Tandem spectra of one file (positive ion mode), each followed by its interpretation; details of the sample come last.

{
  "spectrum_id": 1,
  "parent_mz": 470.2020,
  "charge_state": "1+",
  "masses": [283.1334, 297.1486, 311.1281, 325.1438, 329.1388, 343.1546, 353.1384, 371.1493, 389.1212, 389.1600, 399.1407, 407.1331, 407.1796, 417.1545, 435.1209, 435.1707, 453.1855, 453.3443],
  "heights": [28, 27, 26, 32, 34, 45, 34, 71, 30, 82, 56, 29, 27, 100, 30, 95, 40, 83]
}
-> Composition C22H32NO10+; not identified further. Estimated probability 0.99. Retention 4.8 min.
Peak formulas, by exact mass: 417.1545 C22H25O8+ (loss of 2 H2O + NH3) | 407.1796 C17H29NO10+• | 407.1331 C20H23O9+ (loss of C2H9NO) | 389.1600 C21H25O7+ (loss of CH7NO3) | 371.1493 C21H23O6+ (loss of CH9NO4) | 353.1384 C21H21O5+ (loss of CH11NO5) | 343.1546 C20H23O5+ (loss of C2H9NO5) | 329.1388 C19H21O5+ (loss of C3H11NO5) | 325.1438 C20H21O4+ (loss of C2H11NO6) | 311.1281 C19H19O4+ (loss of C3H13NO6) | 297.1486 C19H21O3+ (loss of C3H11NO7)

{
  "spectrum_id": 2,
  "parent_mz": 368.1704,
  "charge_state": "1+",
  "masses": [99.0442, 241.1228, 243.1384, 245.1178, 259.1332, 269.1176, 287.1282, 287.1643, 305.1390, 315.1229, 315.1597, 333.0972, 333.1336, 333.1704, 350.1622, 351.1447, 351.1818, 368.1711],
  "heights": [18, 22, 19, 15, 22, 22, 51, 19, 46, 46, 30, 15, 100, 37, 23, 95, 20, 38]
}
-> Composition C18H26NO7+; not identified further. Estimated probability 1.00. Retention 4.9 min.
Peak formulas, by exact mass: 368.1711 C18H26NO7+ precursor | 351.1447 C18H23O7+ (loss of NH3) | 333.1336 C18H21O6+ (loss of H2O + NH3) | 315.1229 C18H19O5+ (loss of 2 H2O + NH3) | 305.1390 C17H21O5+ (loss of CH5NO2) | 287.1282 C17H19O4+ (loss of CH7NO3) | 269.1176 C17H17O3+ (loss of CH9NO4) | 259.1332 C16H19O3+ (loss of C2H7NO4) | 245.1178 C15H17O3+ (loss of C3H9NO4) | 243.1384 C16H19O2+ (loss of C2H7NO5) | 241.1228 C16H17O2+ (loss of C2H9NO5) | 99.0442 C5H7O2+

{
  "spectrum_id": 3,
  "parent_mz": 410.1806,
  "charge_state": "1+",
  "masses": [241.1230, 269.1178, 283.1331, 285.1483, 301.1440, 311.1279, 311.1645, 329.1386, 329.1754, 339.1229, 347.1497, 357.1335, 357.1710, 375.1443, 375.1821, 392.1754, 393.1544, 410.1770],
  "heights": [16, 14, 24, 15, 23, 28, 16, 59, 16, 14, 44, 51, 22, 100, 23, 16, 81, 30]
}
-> Likely formula C20H24O8 ([M+NH4]+, ion C20H28NO8+). Estimated probability 0.96. Retention 4.9 min.
Peak formulas, by exact mass: 410.1770 C20H28NO8+ precursor | 393.1544 C20H25O8+ (loss of NH3) | 375.1443 C20H23O7+ (loss of H2O + NH3) | 357.1335 C20H21O6+ (loss of 2 H2O + NH3) | 347.1497 C19H23O6+ (loss of CH5NO2) | 339.1229 C20H19O5+ (loss of H9NO3) | 329.1386 C19H21O5+ (loss of CH7NO3) | 311.1279 C19H19O4+ (loss of CH9NO4) | 301.1440 C18H21O4+ (loss of C2H7NO4) | 285.1483 C18H21O3+ (loss of C2H7NO5) | 283.1331 C18H19O3+ (loss of C2H9NO5) | 269.1178 C17H17O3+ (loss of C3H11NO5) | 241.1230 C16H17O2+ (loss of C4H11NO6)

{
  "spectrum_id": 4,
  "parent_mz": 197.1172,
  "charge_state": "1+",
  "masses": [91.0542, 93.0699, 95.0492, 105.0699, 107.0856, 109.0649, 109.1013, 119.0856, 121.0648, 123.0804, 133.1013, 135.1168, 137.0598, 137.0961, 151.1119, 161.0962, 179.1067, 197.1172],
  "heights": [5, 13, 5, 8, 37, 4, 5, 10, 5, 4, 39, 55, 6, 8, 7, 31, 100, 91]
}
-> Putatively Loliolide (C11H16O3, [M+H]+): CC1(C)CC(O)CC2(C)OC(=O)C=C12. Retention 4.9 min.
Peak formulas, by exact mass: 197.1172 C11H17O3+ precursor | 179.1067 C11H15O2+ (loss of H2O) | 161.0962 C11H13O+ (loss of 2 H2O) | 151.1119 C10H15O+ (loss of CH2O2) | 137.0961 C9H13O+ (loss of C2H4O2) | 137.0598 C8H9O2+ (loss of C3H8O) | 135.1168 C10H15+ (loss of CH2O3) | 133.1013 C10H13+ (loss of CH2O2 + H2O) | 123.0804 C8H11O+ (loss of C3H6O2) | 121.0648 C8H9O+ (loss of C3H8O2) | 119.0856 C9H11+ (loss of C2H6O3) | 109.1013 C8H13+ (loss of C3H4O3) | 109.0649 C7H9O+ (loss of C4H8O2) | 107.0856 C8H11+ (loss of C3H6O3) | 105.0699 C8H9+ (loss of C3H8O3) | 95.0492 C6H7O+ (loss of C5H10O2) | 93.0699 C7H9+ (loss of C4H8O3) | 91.0542 C7H7+ (loss of C4H10O3)

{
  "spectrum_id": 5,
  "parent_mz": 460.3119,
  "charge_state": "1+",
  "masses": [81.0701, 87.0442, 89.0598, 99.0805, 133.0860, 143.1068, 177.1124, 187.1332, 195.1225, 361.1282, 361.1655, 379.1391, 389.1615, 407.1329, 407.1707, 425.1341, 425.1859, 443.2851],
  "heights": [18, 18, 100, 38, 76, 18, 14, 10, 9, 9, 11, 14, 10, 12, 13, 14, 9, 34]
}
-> Likely formula C20H42O10 ([M+NH4]+, ion C20H46NO10+). Estimated probability 0.98. Retention 5.0 min.
Peak formulas, by exact mass: 443.2851 C20H43O10+ (loss of NH3) | 195.1225 C8H19O5+ | 187.1332 C10H19O3+ | 177.1124 C8H17O4+ | 143.1068 C8H15O2+ | 133.0860 C6H13O3+ | 99.0805 C6H11O+ | 89.0598 C4H9O2+ | 87.0442 C4H7O2+ | 81.0701 C6H9+

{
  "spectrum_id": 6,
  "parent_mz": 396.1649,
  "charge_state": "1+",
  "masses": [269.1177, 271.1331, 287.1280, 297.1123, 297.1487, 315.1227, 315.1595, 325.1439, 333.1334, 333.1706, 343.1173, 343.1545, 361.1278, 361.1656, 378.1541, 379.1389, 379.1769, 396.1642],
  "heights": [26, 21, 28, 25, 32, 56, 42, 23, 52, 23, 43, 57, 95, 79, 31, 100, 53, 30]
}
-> Composition C19H26NO8+; not identified further. Estimated probability 0.99. Retention 5.0 min.
Peak formulas, by exact mass: 396.1642 C19H26NO8+ precursor | 379.1389 C19H23O8+ (loss of NH3) | 378.1541 C19H24NO7+ (loss of H2O) | 361.1278 C19H21O7+ (loss of H2O + NH3) | 343.1173 C19H19O6+ (loss of 2 H2O + NH3) | 333.1334 C18H21O6+ (loss of CH5NO2) | 315.1227 C18H19O5+ (loss of CH7NO3) | 297.1123 C18H17O4+ (loss of CH9NO4) | 287.1280 C17H19O4+ (loss of C2H7NO4) | 271.1331 C17H19O3+ (loss of C2H7NO5) | 269.1177 C17H17O3+ (loss of C2H9NO5)

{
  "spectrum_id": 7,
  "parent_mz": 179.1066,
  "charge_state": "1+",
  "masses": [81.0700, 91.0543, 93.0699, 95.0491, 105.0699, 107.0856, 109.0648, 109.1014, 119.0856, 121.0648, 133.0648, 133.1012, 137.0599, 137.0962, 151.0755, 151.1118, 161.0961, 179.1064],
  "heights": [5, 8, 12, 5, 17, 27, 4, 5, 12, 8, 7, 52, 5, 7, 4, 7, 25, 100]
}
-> Composition C11H15O2+; not identified further. Estimated probability 1.00. Retention 5.0 min.
Peak formulas, by exact mass: 179.1064 C11H15O2+ precursor | 161.0961 C11H13O+ (loss of H2O) | 151.1118 C10H15O+ (loss of CO) | 151.0755 C9H11O2+ (loss of C2H4) | 137.0962 C9H13O+ (loss of C2H2O) | 137.0599 C8H9O2+ (loss of C3H6) | 133.1012 C10H13+ (loss of CH2O2) | 133.0648 C9H9O+ (loss of C2H6O) | 121.0648 C8H9O+ (loss of C3H6O) | 119.0856 C9H11+ (loss of C2H4O2) | 109.1014 C8H13+ (loss of C3H2O2) | 109.0648 C7H9O+ (loss of C4H6O) | 107.0856 C8H11+ (loss of C3H4O2) | 105.0699 C8H9+ (loss of C3H6O2) | 95.0491 C6H7O+ (loss of C5H8O) | 93.0699 C7H9+ (loss of C4H6O2) | 91.0543 C7H7+ (loss of C4H8O2) | 81.0700 C6H9+ (loss of C5H6O2)

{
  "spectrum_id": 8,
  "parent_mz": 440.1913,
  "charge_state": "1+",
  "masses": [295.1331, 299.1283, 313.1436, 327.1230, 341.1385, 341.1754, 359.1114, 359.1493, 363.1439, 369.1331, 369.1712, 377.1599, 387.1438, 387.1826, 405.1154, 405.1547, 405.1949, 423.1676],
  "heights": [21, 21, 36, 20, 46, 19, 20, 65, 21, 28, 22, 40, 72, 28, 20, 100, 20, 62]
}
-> Likely formula C21H26O9 ([M+NH4]+, ion C21H30NO9+). Estimated probability 0.98. Retention 5.1 min.
Peak formulas, by exact mass: 405.1547 C21H25O8+ (loss of H2O + NH3) | 387.1438 C21H23O7+ (loss of 2 H2O + NH3) | 377.1599 C20H25O7+ (loss of CH5NO2) | 369.1331 C21H21O6+ (loss of H9NO3) | 363.1439 C19H23O7+ (loss of C2H7NO2) | 359.1493 C20H23O6+ (loss of CH7NO3) | 341.1385 C20H21O5+ (loss of CH9NO4) | 327.1230 C19H19O5+ (loss of C2H11NO4) | 313.1436 C19H21O4+ (loss of C2H9NO5) | 299.1283 C18H19O4+ (loss of C3H11NO5) | 295.1331 C19H19O3+ (loss of C2H11NO6)

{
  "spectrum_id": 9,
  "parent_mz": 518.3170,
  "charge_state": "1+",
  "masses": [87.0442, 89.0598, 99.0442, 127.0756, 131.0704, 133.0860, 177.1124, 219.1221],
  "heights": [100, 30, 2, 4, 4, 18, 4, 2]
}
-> Likely formula C22H44O12 ([M+NH4]+, ion C22H48NO12+). Likely class: Carboxylic acids and derivatives. Estimated probability 0.99. Retention 5.1 min.
Peak formulas, by exact mass: 133.0860 C6H13O3+ | 131.0704 C6H11O3+ | 89.0598 C4H9O2+ | 87.0442 C4H7O2+
Ranked candidates for C22H44O12 [M+NH4]+: CC(=O)OCCOCCOCCOCCOCCOCCOCCOCCOCCOCCO (in silico) (21%) | COC(=O)CCOCCOCCOCCOCCOCCOCCOCCOCCOCCO (3%) | other (76%)

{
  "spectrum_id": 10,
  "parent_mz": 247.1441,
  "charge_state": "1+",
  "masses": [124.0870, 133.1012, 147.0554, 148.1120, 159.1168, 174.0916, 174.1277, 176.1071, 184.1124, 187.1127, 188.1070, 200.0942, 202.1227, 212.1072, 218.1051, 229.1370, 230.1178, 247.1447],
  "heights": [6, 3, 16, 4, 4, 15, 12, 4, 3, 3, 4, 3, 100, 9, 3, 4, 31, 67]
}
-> Composition C14H19N2O2+; not identified further. Estimated probability 1.00. Retention 5.1 min.
Peak formulas, by exact mass: 247.1447 C14H19N2O2+ precursor | 230.1178 C14H16NO2+ (loss of NH3) | 212.1072 C14H14NO+ (loss of H2O + NH3) | 202.1227 C13H16NO+ (loss of CH3NO) | 174.1277 C12H16N+ (loss of C2H3NO2) | 174.0916 C11H12NO+ (loss of C3H7NO) | 147.0554 C8H7N2O+ (loss of C6H12O)

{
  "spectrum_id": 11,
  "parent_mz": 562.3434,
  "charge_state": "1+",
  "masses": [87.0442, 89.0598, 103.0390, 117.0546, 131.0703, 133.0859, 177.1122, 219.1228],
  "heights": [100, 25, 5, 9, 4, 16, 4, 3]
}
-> Likely formula C24H48O13 ([M+NH4]+, ion C24H52NO13+). Likely class: Organooxygen compounds. Estimated probability 0.99. Retention 5.1 min.
Peak formulas, by exact mass: 133.0859 C6H13O3+ | 131.0703 C6H11O3+ | 117.0546 C5H9O3+ | 103.0390 C4H7O3+ | 89.0598 C4H9O2+ | 87.0442 C4H7O2+
Ranked candidates for C24H48O13 [M+NH4]+: CC(=O)OCCOCCOCCOCCOCCOCCOCCOCCOCCOCCOCCO (in silico) (22%) | other (78%)

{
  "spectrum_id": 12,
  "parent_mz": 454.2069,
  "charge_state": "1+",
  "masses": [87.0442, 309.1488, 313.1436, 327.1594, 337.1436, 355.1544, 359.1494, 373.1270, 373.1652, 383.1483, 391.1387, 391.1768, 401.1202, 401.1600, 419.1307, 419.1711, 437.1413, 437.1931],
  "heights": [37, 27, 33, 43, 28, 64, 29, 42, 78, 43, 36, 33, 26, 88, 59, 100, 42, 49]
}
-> Likely formula C22H28O9 ([M+NH4]+, ion C22H32NO9+). Estimated probability 0.95. Retention 5.2 min.
Peak formulas, by exact mass: 419.1711 C22H27O8+ (loss of H2O + NH3) | 401.1600 C22H25O7+ (loss of 2 H2O + NH3) | 391.1768 C21H27O7+ (loss of CH5NO2) | 391.1387 C20H23O8+ (loss of C2H9NO) | 383.1483 C22H23O6+ (loss of H9NO3) | 373.1652 C21H25O6+ (loss of CH7NO3) | 359.1494 C20H23O6+ (loss of C2H9NO3) | 355.1544 C21H23O5+ (loss of CH9NO4) | 337.1436 C21H21O4+ (loss of CH11NO5) | 327.1594 C20H23O4+ (loss of C2H9NO5) | 313.1436 C19H21O4+ (loss of C3H11NO5) | 309.1488 C20H21O3+ (loss of C2H11NO6) | 87.0442 C4H7O2+

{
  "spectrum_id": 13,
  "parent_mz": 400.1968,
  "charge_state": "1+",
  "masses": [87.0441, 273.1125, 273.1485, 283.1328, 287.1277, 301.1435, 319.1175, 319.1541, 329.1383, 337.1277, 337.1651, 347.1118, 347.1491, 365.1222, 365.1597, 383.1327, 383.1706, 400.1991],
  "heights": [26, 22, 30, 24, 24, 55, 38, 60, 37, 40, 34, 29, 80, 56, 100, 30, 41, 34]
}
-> Likely formula C19H26O8 ([M+NH4]+, ion C19H30NO8+). Estimated probability 0.99. Retention 5.2 min.
Peak formulas, by exact mass: 400.1991 C19H30NO8+ precursor | 383.1706 C19H27O8+ (loss of NH3) | 365.1597 C19H25O7+ (loss of H2O + NH3) | 347.1491 C19H23O6+ (loss of 2 H2O + NH3) | 337.1651 C18H25O6+ (loss of CH5NO2) | 337.1277 C17H21O7+ (loss of C2H9NO) | 329.1383 C19H21O5+ (loss of H9NO3) | 319.1541 C18H23O5+ (loss of CH7NO3) | 319.1175 C17H19O6+ (loss of C2H11NO2) | 301.1435 C18H21O4+ (loss of CH9NO4) | 287.1277 C17H19O4+ (loss of C2H11NO4) | 283.1328 C18H19O3+ (loss of CH11NO5) | 273.1485 C17H21O3+ (loss of C2H9NO5) | 273.1125 C16H17O4+ (loss of C3H13NO4) | 87.0441 C4H7O2+

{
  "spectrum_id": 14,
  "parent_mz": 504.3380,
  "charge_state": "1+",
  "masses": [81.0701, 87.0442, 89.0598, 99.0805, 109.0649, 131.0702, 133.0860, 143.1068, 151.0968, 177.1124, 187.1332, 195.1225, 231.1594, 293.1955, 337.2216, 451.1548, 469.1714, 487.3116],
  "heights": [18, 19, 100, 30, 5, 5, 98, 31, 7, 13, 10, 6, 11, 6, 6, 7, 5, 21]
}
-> Likely formula C22H46O11 ([M+NH4]+, ion C22H50NO11+). Likely class: Organooxygen compounds. Estimated probability 0.97. Retention 5.2 min.
Peak formulas, by exact mass: 487.3116 C22H47O11+ (loss of NH3) | 231.1594 C12H23O4+ | 195.1225 C8H19O5+ | 187.1332 C10H19O3+ | 177.1124 C8H17O4+ | 151.0968 C6H15O4+ | 143.1068 C8H15O2+ | 133.0860 C6H13O3+ | 131.0702 C6H11O3+ | 109.0649 C7H9O+ | 99.0805 C6H11O+ | 89.0598 C4H9O2+ | 87.0442 C4H7O2+ | 81.0701 C6H9+

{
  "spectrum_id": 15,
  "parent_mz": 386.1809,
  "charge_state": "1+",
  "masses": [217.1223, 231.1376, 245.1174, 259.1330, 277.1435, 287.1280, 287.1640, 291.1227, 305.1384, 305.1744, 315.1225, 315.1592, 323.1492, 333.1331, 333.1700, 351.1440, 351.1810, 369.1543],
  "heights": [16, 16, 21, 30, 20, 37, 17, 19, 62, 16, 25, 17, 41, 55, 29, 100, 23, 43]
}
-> Likely formula C18H24O8 ([M+NH4]+, ion C18H28NO8+). Estimated probability 0.99. Retention 5.2 min.
Peak formulas, by exact mass: 369.1543 C18H25O8+ (loss of NH3) | 351.1440 C18H23O7+ (loss of H2O + NH3) | 333.1331 C18H21O6+ (loss of 2 H2O + NH3) | 323.1492 C17H23O6+ (loss of CH5NO2) | 315.1225 C18H19O5+ (loss of H9NO3) | 305.1384 C17H21O5+ (loss of CH7NO3) | 291.1227 C16H19O5+ (loss of C2H9NO3) | 287.1280 C17H19O4+ (loss of CH9NO4) | 277.1435 C16H21O4+ (loss of C2H7NO4) | 259.1330 C16H19O3+ (loss of C2H9NO5) | 245.1174 C15H17O3+ (loss of C3H11NO5) | 231.1376 C15H19O2+ (loss of C3H9NO6) | 217.1223 C14H17O2+ (loss of C4H11NO6)

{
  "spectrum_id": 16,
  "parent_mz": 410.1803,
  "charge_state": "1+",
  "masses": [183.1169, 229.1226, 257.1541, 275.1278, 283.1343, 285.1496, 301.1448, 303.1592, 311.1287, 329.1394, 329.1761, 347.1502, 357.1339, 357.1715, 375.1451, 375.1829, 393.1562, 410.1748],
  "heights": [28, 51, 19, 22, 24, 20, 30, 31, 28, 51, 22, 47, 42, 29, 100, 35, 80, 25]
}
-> Likely formula C20H24O8 ([M+NH4]+, ion C20H28NO8+). Estimated probability 0.97. Retention 5.2 min.
Peak formulas, by exact mass: 375.1451 C20H23O7+ (loss of H2O + NH3) | 357.1339 C20H21O6+ (loss of 2 H2O + NH3) | 347.1502 C19H23O6+ (loss of CH5NO2) | 329.1394 C19H21O5+ (loss of CH7NO3) | 311.1287 C19H19O4+ (loss of CH9NO4) | 303.1592 C18H23O4+ (loss of C2H5NO4) | 301.1448 C18H21O4+ (loss of C2H7NO4) | 285.1496 C18H21O3+ (loss of C2H7NO5) | 275.1278 C16H19O4+ (loss of C4H9NO4) | 257.1541 C17H21O2+ (loss of C3H7NO6) | 229.1226 C15H17O2+ (loss of C5H11NO6) | 183.1169 C14H15+

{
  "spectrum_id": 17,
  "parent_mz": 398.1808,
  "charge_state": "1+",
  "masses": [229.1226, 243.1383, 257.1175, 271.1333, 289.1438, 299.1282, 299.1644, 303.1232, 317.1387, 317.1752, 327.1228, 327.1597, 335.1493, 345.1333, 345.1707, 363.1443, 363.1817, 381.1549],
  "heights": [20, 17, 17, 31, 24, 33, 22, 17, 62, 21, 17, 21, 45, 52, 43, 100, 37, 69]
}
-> Likely formula C19H24O8 ([M+NH4]+, ion C19H28NO8+). Estimated probability 0.99. Retention 5.3 min.
Peak formulas, by exact mass: 381.1549 C19H25O8+ (loss of NH3) | 363.1443 C19H23O7+ (loss of H2O + NH3) | 345.1333 C19H21O6+ (loss of 2 H2O + NH3) | 335.1493 C18H23O6+ (loss of CH5NO2) | 327.1228 C19H19O5+ (loss of H9NO3) | 317.1387 C18H21O5+ (loss of CH7NO3) | 303.1232 C17H19O5+ (loss of C2H9NO3) | 299.1282 C18H19O4+ (loss of CH9NO4) | 289.1438 C17H21O4+ (loss of C2H7NO4) | 271.1333 C17H19O3+ (loss of C2H9NO5) | 257.1175 C16H17O3+ (loss of C3H11NO5) | 243.1383 C16H19O2+ (loss of C3H9NO6) | 229.1226 C15H17O2+ (loss of C4H11NO6)

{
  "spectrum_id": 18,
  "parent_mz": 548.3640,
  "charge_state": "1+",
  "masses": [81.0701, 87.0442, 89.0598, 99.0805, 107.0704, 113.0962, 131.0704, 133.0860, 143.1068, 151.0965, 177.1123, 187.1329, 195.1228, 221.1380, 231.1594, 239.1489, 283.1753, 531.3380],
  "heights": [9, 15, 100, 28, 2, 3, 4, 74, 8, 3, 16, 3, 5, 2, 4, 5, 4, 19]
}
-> Likely formula C24H50O12 ([M+NH4]+, ion C24H54NO12+). Likely class: Organooxygen compounds. Estimated probability 0.99. Retention 5.3 min.
Peak formulas, by exact mass: 531.3380 C24H51O12+ (loss of NH3) | 283.1753 C12H27O7+ | 239.1489 C10H23O6+ | 195.1228 C8H19O5+ | 177.1123 C8H17O4+ | 143.1068 C8H15O2+ | 133.0860 C6H13O3+ | 131.0704 C6H11O3+ | 99.0805 C6H11O+ | 89.0598 C4H9O2+ | 87.0442 C4H7O2+ | 81.0701 C6H9+

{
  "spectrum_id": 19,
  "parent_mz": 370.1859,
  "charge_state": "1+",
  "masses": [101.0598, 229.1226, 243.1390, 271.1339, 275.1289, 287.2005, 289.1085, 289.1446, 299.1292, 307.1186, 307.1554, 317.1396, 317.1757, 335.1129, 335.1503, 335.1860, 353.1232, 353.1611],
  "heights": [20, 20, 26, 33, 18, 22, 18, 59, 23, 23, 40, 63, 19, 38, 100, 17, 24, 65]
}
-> Likely formula C18H24O7 ([M+NH4]+, ion C18H28NO7+). Estimated probability 0.99. Retention 5.3 min.
Peak formulas, by exact mass: 335.1503 C18H23O6+ (loss of H2O + NH3) | 317.1396 C18H21O5+ (loss of 2 H2O + NH3) | 307.1186 C16H19O6+ (loss of C2H9NO) | 289.1446 C17H21O4+ (loss of CH7NO3) | 275.1289 C16H19O4+ (loss of C2H9NO3) | 271.1339 C17H19O3+ (loss of CH9NO4) | 243.1390 C16H19O2+ (loss of C2H9NO5) | 229.1226 C15H17O2+ (loss of C3H11NO5) | 101.0598 C5H9O2+

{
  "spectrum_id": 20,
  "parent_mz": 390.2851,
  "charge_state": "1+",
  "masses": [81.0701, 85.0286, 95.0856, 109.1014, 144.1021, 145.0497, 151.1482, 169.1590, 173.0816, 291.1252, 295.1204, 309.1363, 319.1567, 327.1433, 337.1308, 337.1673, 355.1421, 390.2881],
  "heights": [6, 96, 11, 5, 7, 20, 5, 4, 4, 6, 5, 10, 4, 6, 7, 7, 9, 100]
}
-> acylcarnitine; CAR 13:0;O2; C20H39NO6; [M+H]+. The places of the oxygens and of any double bond are not determined. Retention 5.3 min.
Peak formulas, by exact mass: 390.2881 C20H40NO6+ precursor | 173.0816 C8H13O4+ | 169.1590 C11H21O+ | 151.1482 C11H19+ | 145.0497 C6H9O4+ | 144.1021 C7H14NO2+ | 109.1014 C8H13+ | 95.0856 C7H11+ | 85.0286 C4H5O2+ | 81.0701 C6H9+

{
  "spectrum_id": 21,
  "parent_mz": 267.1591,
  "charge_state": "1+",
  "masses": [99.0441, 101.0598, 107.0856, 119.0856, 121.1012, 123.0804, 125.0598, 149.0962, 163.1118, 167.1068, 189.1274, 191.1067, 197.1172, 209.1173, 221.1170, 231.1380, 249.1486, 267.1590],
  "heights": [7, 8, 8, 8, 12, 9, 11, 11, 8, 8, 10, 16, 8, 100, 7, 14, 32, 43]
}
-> Composition C15H23O4+; not identified further. Estimated probability 1.00. Retention 5.3 min.
Peak formulas, by exact mass: 267.1590 C15H23O4+ precursor | 249.1486 C15H21O3+ (loss of H2O) | 231.1380 C15H19O2+ (loss of 2 H2O) | 221.1170 C13H17O3+ (loss of C2H6O) | 209.1173 C12H17O3+ (loss of C3H6O) | 197.1172 C11H17O3+ (loss of C4H6O) | 191.1067 C12H15O2+ (loss of C3H8O2) | 189.1274 C13H17O+ (loss of C2H6O3) | 167.1068 C10H15O2+ (loss of C5H8O2) | 163.1118 C11H15O+ (loss of C4H8O3) | 149.0962 C10H13O+ (loss of C5H10O3) | 125.0598 C7H9O2+ (loss of C8H14O2) | 123.0804 C8H11O+ (loss of C7H12O3) | 121.1012 C9H13+ (loss of C6H10O4) | 119.0856 C9H11+ (loss of C6H12O4) | 107.0856 C8H11+ (loss of C7H12O4) | 101.0598 C5H9O2+ (loss of C10H14O2) | 99.0441 C5H7O2+ (loss of C10H16O2)

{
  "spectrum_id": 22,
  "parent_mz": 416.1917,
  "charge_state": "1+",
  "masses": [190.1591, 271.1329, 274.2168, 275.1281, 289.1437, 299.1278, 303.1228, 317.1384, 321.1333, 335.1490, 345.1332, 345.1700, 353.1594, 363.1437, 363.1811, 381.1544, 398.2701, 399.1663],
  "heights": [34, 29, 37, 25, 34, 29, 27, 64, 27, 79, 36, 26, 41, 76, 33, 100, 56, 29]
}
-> Composition C19H30NO9+; not identified further. Estimated probability 0.99. Retention 5.3 min.
Peak formulas, by exact mass: 399.1663 C19H27O9+ (loss of NH3) | 381.1544 C19H25O8+ (loss of H2O + NH3) | 363.1437 C19H23O7+ (loss of 2 H2O + NH3) | 353.1594 C18H25O7+ (loss of CH5NO2) | 345.1332 C19H21O6+ (loss of H9NO3) | 335.1490 C18H23O6+ (loss of CH7NO3) | 321.1333 C17H21O6+ (loss of C2H9NO3) | 317.1384 C18H21O5+ (loss of CH9NO4) | 303.1228 C17H19O5+ (loss of C2H11NO4) | 299.1278 C18H19O4+ (loss of CH11NO5) | 289.1437 C17H21O4+ (loss of C2H9NO5) | 275.1281 C16H19O4+ (loss of C3H11NO5) | 271.1329 C17H19O3+ (loss of C2H11NO6) | 190.1591 C13H20N+

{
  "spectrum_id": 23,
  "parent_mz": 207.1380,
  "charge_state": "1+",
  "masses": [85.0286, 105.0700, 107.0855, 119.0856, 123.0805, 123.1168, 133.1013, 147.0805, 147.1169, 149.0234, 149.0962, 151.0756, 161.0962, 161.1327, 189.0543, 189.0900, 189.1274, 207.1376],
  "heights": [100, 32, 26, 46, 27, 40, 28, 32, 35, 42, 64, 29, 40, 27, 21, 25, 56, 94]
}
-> Composition C13H19O2+; not identified further. Estimated probability 0.99. Retention 5.3 min.
Peak formulas, by exact mass: 207.1376 C13H19O2+ precursor | 189.1274 C13H17O+ (loss of H2O) | 161.1327 C12H17+ (loss of CH2O2) | 161.0962 C11H13O+ (loss of C2H6O) | 151.0756 C9H11O2+ (loss of C4H8) | 149.0962 C10H13O+ (loss of C3H6O) | 147.1169 C11H15+ (loss of C2H4O2) | 147.0805 C10H11O+ (loss of C3H8O) | 133.1013 C10H13+ (loss of C3H6O2) | 123.1168 C9H15+ (loss of C4H4O2) | 123.0805 C8H11O+ (loss of C5H8O) | 119.0856 C9H11+ (loss of C4H8O2) | 107.0855 C8H11+ (loss of C5H8O2) | 105.0700 C8H9+ (loss of C5H10O2) | 85.0286 C4H5O2+ (loss of C9H14)

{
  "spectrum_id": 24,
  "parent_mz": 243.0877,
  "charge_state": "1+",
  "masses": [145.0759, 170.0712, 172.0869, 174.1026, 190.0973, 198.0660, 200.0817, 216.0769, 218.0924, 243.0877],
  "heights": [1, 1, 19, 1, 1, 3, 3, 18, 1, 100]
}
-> Level 2: lumichrome | C12H10N4O2 | [M+H]+ | Cc1cc2nc3c(O)nc(O)nc3nc2cc1C. Compound class: Organoheterocyclic compounds / Pteridines and derivatives. Retention 5.3 min.
Peak formulas, by exact mass: 243.0877 C12H11N4O2+ precursor | 216.0769 C11H10N3O2+ (loss of HCN) | 200.0817 C11H10N3O+ (loss of HNCO) | 198.0660 C11H8N3O+ (loss of CH3NO) | 172.0869 C10H10N3+ (loss of C2HNO2)

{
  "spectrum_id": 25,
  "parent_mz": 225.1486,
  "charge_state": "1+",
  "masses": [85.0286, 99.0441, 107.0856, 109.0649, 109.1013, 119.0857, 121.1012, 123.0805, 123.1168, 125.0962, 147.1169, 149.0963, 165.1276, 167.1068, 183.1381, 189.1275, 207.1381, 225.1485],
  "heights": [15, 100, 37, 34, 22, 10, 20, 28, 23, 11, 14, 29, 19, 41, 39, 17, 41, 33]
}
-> Likely formula C13H20O3 ([M+H]+, ion C13H21O3+). Estimated probability 0.84. Retention 5.4 min.
Peak formulas, by exact mass: 225.1485 C13H21O3+ precursor | 207.1381 C13H19O2+ (loss of H2O) | 189.1275 C13H17O+ (loss of 2 H2O) | 183.1381 C11H19O2+ (loss of C2H2O) | 167.1068 C10H15O2+ (loss of C3H6O) | 165.1276 C11H17O+ (loss of C2H4O2) | 149.0963 C10H13O+ (loss of C3H8O2) | 147.1169 C11H15+ (loss of C2H6O3) | 125.0962 C8H13O+ (loss of C5H8O2) | 123.1168 C9H15+ (loss of C4H6O3) | 123.0805 C8H11O+ (loss of C5H10O2) | 121.1012 C9H13+ (loss of C4H8O3) | 119.0857 C9H11+ (loss of C4H10O3) | 109.1013 C8H13+ (loss of C5H8O3) | 109.0649 C7H9O+ (loss of C6H12O2) | 107.0856 C8H11+ (loss of C5H10O3) | 99.0441 C5H7O2+ (loss of C8H14O) | 85.0286 C4H5O2+ (loss of C9H16O)

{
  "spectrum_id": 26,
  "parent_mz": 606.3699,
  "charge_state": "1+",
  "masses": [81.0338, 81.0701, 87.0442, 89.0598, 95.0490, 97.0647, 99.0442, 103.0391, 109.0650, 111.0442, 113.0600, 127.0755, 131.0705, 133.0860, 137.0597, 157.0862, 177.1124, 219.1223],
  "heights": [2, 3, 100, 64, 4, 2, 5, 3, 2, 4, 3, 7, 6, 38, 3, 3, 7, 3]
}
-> Likely formula C26H52O14 ([M+NH4]+, ion C26H56NO14+). Likely class: Carboxylic acids and derivatives. Estimated probability 0.96. Retention 5.4 min.
Peak formulas, by exact mass: 177.1124 C8H17O4+ | 133.0860 C6H13O3+ | 131.0705 C6H11O3+ | 127.0755 C7H11O2+ | 99.0442 C5H7O2+ | 89.0598 C4H9O2+ | 87.0442 C4H7O2+
Ranked candidates for C26H52O14 [M+NH4]+: CC(=O)OCCOCCOCCOCCOCCOCCOCCOCCOCCOCCOCCOCCO (in silico) (23%) | other (77%)

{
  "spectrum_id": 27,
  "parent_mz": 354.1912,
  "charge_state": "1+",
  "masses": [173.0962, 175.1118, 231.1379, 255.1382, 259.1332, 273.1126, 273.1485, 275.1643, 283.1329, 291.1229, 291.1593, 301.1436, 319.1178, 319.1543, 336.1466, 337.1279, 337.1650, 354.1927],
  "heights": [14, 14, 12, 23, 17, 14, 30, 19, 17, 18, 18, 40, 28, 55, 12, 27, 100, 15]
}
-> Likely formula C18H24O6 ([M+NH4]+, ion C18H28NO6+). Estimated probability 0.97. Retention 5.4 min.
Peak formulas, by exact mass: 354.1927 C18H28NO6+ precursor | 337.1650 C18H25O6+ (loss of NH3) | 319.1543 C18H23O5+ (loss of H2O + NH3) | 301.1436 C18H21O4+ (loss of 2 H2O + NH3) | 291.1593 C17H23O4+ (loss of CH5NO2) | 291.1229 C16H19O5+ (loss of C2H9NO) | 283.1329 C18H19O3+ (loss of H9NO3) | 275.1643 C17H23O3+ (loss of CH5NO3) | 273.1485 C17H21O3+ (loss of CH7NO3) | 273.1126 C16H17O4+ (loss of C2H11NO2) | 259.1332 C16H19O3+ (loss of C2H9NO3) | 255.1382 C17H19O2+ (loss of CH9NO4) | 231.1379 C15H19O2+ (loss of C3H9NO4) | 175.1118 C12H15O+ (loss of C6H13NO5) | 173.0962 C12H13O+ (loss of C6H15NO5)

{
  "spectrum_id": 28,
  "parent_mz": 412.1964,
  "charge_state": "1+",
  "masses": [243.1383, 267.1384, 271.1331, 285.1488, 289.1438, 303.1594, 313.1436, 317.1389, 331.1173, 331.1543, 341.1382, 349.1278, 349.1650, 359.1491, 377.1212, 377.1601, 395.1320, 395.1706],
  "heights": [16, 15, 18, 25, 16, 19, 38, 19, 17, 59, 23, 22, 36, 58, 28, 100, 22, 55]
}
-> Likely formula C20H26O8 ([M+NH4]+, ion C20H30NO8+). Estimated probability 0.97. Retention 5.4 min.
Peak formulas, by exact mass: 395.1706 C20H27O8+ (loss of NH3) | 377.1601 C20H25O7+ (loss of H2O + NH3) | 359.1491 C20H23O6+ (loss of 2 H2O + NH3) | 349.1650 C19H25O6+ (loss of CH5NO2) | 349.1278 C18H21O7+ (loss of C2H9NO) | 341.1382 C20H21O5+ (loss of H9NO3) | 331.1543 C19H23O5+ (loss of CH7NO3) | 331.1173 C18H19O6+ (loss of C2H11NO2) | 317.1389 C18H21O5+ (loss of C2H9NO3) | 313.1436 C19H21O4+ (loss of CH9NO4) | 303.1594 C18H23O4+ (loss of C2H7NO4) | 289.1438 C17H21O4+ (loss of C3H9NO4) | 285.1488 C18H21O3+ (loss of C2H9NO5) | 271.1331 C17H19O3+ (loss of C3H11NO5) | 267.1384 C18H19O2+ (loss of C2H11NO6) | 243.1383 C16H19O2+ (loss of C4H11NO6)

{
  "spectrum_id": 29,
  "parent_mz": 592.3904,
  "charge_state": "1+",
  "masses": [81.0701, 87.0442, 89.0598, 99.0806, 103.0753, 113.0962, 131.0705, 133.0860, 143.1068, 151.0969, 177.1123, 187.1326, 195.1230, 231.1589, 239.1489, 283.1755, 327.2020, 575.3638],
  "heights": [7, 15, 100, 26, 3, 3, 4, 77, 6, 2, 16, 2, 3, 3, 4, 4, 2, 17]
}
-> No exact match. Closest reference: dodecaethylene glycol, OCCOCCOCCOCCOCCOCCOCCOCCOCCOCCOCCOCCO ([M+NH4]+ 564.3590), shifted by +28.0313 (+C2H4). That gives C26H54O13 ([M+NH4]+). The scaffold is a hypothesis. Retention 5.4 min.
Peak formulas, by exact mass: 575.3638 C26H55O13+ (loss of NH3) | 177.1123 C8H17O4+ | 133.0860 C6H13O3+ | 131.0705 C6H11O3+ | 89.0598 C4H9O2+ | 87.0442 C4H7O2+

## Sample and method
Source given for the study: environmental samples
Acquired on: Q Exactive
Study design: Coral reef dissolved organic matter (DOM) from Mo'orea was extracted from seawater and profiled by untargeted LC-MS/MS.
Method: Q Exactive LC-MS/MS, PPL extract
Material: seawater DOM (PPL extract)
Setting: coral reef, Mo'orea
Dataset: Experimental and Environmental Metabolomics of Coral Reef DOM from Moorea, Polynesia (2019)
